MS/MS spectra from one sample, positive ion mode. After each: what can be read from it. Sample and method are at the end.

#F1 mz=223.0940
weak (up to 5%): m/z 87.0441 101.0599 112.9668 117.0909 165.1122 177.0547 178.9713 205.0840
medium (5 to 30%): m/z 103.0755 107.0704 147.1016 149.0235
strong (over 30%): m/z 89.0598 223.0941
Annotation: Composition C10H16NaO4+; not identified further. Another ion of the same compound would help confirm this. Observed at 3.3 min.
Peak formulas, by exact mass: 89.0598 = C4H9O2+; 103.0755 = C5H11O2+; 107.0704 = C4H11O3+; 147.1016 = C7H15O3+ (loss of C3HNaO); 223.0941 = precursor

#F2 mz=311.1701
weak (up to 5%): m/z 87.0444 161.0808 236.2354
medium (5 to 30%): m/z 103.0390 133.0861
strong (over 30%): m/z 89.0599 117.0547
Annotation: Composition C13H27O8+; not identified further. Likely class: Carboxylic acids and derivatives. Observed at 3.6 min.
Peak formulas, by exact mass: 89.0599 = C4H9O2+; 103.0390 = C4H7O3+; 117.0547 = C5H9O3+; 133.0861 = C6H13O3+

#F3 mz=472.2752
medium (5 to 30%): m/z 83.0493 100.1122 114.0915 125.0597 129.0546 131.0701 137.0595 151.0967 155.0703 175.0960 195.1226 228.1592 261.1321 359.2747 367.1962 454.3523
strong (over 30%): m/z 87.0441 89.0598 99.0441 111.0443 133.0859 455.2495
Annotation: Composition C20H42NO11+; not identified further. Observed at 3.8 min.
Peak formulas, by exact mass: 83.0493 = C5H7O+; 87.0441 = C4H7O2+; 89.0598 = C4H9O2+; 99.0441 = C5H7O2+; 111.0443 = C6H7O2+; 125.0597 = C7H9O2+; 129.0546 = C6H9O3+; 131.0701 = C6H11O3+; 133.0859 = C6H13O3+; 137.0595 = C8H9O2+; 151.0967 = C6H15O4+; 155.0703 = C8H11O3+; 175.0960 = C8H15O4+; 195.1226 = C8H19O5+; 228.1592 = C12H22NO3+; 367.1962 = C16H31O9+; 455.2495 = C20H39O11+ (loss of NH3)

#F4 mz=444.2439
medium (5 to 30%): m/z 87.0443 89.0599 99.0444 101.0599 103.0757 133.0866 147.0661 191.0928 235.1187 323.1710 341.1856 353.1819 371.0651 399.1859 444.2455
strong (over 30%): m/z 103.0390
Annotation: Likely formula C18H34O11 ([M+NH4]+, ion C18H38NO11+). Likely class: Carboxylic acids and derivatives. Observed at 3.8 min.
Structure candidates for C18H34O11 [M+NH4]+, most likely first: CCOC(=O)COCCOCCOCCOCCOCCOCCOCC(=O)O (in silico), p=12%; COC(=O)COCCOCCOCCOCCOCCOCCOCC(=O)OC, p=5%; COC(=O)CCOCCOCCOCCOCCOCCOCCOCC(=O)O, p=5%; other, p=78%
Peak formulas, by exact mass: 87.0443 = C4H7O2+; 89.0599 = C4H9O2+; 99.0444 = C5H7O2+; 101.0599 = C5H9O2+; 103.0390 = C4H7O3+; 103.0757 = C5H11O2+; 133.0866 = C6H13O3+; 147.0661 = C6H11O4+; 235.1187 = C10H19O6+; 323.1710 = C14H27O8+; 353.1819 = C15H29O9+ (loss of C3H9NO2); 399.1859 = C16H31O11+ (loss of C2H7N); 444.2455 = precursor

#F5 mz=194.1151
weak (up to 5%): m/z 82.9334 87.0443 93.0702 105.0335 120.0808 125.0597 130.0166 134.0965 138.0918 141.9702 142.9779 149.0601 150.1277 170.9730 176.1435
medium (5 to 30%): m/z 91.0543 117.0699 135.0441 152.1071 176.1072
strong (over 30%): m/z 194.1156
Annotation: Composition C9H17NNaO2+; not identified further. Another ion of the same compound would help confirm this. Observed at 4.3 min.
Peak formulas, by exact mass: 87.0443 = C4H7O2+; 91.0543 = C7H7+; 117.0699 = C9H9+ (loss of H8NNaO2); 120.0808 = C8H10N+ (loss of CH7NaO2); 134.0965 = C9H12N+ (loss of H5NaO2); 152.1071 = C9H14NO+ (loss of H3NaO); 194.1156 = precursor

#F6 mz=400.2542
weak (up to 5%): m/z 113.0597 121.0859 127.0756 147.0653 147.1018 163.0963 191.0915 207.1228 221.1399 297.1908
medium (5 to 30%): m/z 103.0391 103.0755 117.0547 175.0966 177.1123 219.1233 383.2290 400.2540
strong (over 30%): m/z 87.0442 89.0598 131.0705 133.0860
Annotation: Likely formula C17H34O9 ([M+NH4]+, ion C17H38NO9+). Observed at 4.5 min.
Structure candidates for C17H34O9 [M+NH4]+, most likely first: COCCOCCOCCOCCOCCOCCOCCC(=O)OC, p=30%; other, p=70%
Peak formulas, by exact mass: 87.0442 = C4H7O2+; 89.0598 = C4H9O2+; 103.0391 = C4H7O3+; 103.0755 = C5H11O2+; 117.0547 = C5H9O3+; 131.0705 = C6H11O3+; 133.0860 = C6H13O3+; 175.0966 = C8H15O4+; 177.1123 = C8H17O4+; 219.1233 = C10H19O5+; 383.2290 = C17H35O9+ (loss of NH3); 400.2540 = precursor

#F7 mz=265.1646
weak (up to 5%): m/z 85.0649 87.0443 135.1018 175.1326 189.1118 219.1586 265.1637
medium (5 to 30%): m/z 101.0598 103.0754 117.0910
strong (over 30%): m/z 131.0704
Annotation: Likely formula C12H24O6 ([M+H]+, ion C12H25O6+). Observed at 4.8 min.
Structure candidates for C12H24O6 [M+H]+, most likely first: CC(O)COC(C)COC(C)COC(C)C(=O)O (in silico), p=15%; 2-[2-(2-hydroxypropoxy)propoxy]propyl 2-hydroxypropanoate, CC(O)COC(C)COC(C)COC(=O)C(C)O, p=5%; 18-Crown-6, C1COCCOCCOCCOCCOCCO1, p=3%; other, p=77%
Peak formulas, by exact mass: 101.0598 = C5H9O2+; 103.0754 = C5H11O2+; 117.0910 = C6H13O2+; 131.0704 = C6H11O3+; 265.1637 = precursor

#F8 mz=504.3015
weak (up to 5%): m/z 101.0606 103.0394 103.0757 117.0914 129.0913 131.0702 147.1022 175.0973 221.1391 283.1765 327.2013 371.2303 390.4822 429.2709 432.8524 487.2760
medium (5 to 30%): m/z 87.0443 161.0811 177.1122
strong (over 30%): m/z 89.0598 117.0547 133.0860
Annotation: Level 3: related to the [M+NH4]+ ion of undecaethylene glycol, OCCOCCOCCOCCOCCOCCOCCOCCOCCOCCOCCO, with -CH4 (-16.0313 Da). Formula C21H42O12, [M+NH4]+. The formula is firmer than the structure. Observed at 4.8 min.
Peak formulas, by exact mass: 87.0443 = C4H7O2+; 89.0598 = C4H9O2+; 117.0547 = C5H9O3+; 131.0702 = C6H11O3+; 133.0860 = C6H13O3+; 161.0811 = C7H13O4+; 175.0973 = C8H15O4+; 177.1122 = C8H17O4+; 221.1391 = C10H21O5+; 487.2760 = C21H43O12+ (loss of NH3)

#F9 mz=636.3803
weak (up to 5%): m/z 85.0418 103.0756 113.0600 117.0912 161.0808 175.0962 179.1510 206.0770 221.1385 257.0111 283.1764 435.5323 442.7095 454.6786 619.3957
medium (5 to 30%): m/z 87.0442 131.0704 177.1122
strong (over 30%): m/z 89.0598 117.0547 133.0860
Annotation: Likely formula C27H54O15 ([M+NH4]+, ion C27H58NO15+). Observed at 5.3 min.
Structure candidates for C27H54O15 [M+NH4]+, most likely first: O=C(O)CCOCCOCCOCCOCCOCCOCCOCCOCCOCCOCCOCCOCCO, p=13%; COC(=O)COCCOCCOCCOCCOCCOCCOCCOCCOCCOCCOCCOCCO, p=13%; other, p=74%
Peak formulas, by exact mass: 87.0442 = C4H7O2+; 89.0598 = C4H9O2+; 117.0547 = C5H9O3+; 131.0704 = C6H11O3+; 133.0860 = C6H13O3+; 175.0962 = C8H15O4+; 177.1122 = C8H17O4+

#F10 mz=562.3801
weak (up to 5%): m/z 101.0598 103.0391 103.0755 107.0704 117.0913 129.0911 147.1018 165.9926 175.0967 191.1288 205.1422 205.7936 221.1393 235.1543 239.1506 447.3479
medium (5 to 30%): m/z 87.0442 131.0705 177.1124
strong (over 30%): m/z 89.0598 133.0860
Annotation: Likely formula C25H52O12 ([M+NH4]+, ion C25H56NO12+). Likely class: Organooxygen compounds. Observed at 5.5 min.
Structure candidates for C25H52O12 [M+NH4]+, most likely first: CC(C)OCCOCCOCCOCCOCCOCCOCCOCCOCCOCCOCCO, p=6%; CCOCCOCCOCCOCCOCCOCCOCCOCCOCCOCCOCCOC, p=5%; CC(COCCOCCOCCOCCOCCO)OCC(C)OCC(C)OCCOCCOCCO (in silico), p=4%; other, p=85%
Peak formulas, by exact mass: 87.0442 = C4H7O2+; 89.0598 = C4H9O2+; 131.0705 = C6H11O3+; 133.0860 = C6H13O3+; 177.1124 = C8H17O4+

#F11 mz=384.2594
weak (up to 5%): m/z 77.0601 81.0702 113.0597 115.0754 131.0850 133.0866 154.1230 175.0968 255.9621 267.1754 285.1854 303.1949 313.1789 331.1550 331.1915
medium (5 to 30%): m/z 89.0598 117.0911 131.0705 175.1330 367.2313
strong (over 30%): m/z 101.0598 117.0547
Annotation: Likely formula C17H34O8 ([M+NH4]+, ion C17H38NO8+). Observed at 6.0 min.
Peak formulas, by exact mass: 89.0598 = C4H9O2+; 101.0598 = C5H9O2+; 117.0547 = C5H9O3+; 117.0911 = C6H13O2+; 131.0705 = C6H11O3+; 175.0968 = C8H15O4+; 175.1330 = C9H19O3+

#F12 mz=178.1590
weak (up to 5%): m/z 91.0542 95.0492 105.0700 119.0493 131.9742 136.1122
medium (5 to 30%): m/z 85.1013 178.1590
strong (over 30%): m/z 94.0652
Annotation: Likely formula C12H19N ([M+H]+, ion C12H20N+). Likely class: Organonitrogen compounds. Observed at 6.4 min.
Peak formulas, by exact mass: 85.1013 = C6H13+ (loss of C6H7N); 94.0652 = C6H8N+ (loss of C6H12); 178.1590 = precursor

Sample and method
Source given for the study: environmental samples
MS platform: Q Exactive
Preparation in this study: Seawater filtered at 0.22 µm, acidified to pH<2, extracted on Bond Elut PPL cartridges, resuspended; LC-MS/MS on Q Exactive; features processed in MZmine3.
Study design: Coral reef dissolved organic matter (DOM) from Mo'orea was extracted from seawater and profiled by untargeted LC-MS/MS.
Method: Q Exactive LC-MS/MS, PPL extract
Setting: coral reef, Mo'orea
Material: seawater DOM (PPL extract)
Data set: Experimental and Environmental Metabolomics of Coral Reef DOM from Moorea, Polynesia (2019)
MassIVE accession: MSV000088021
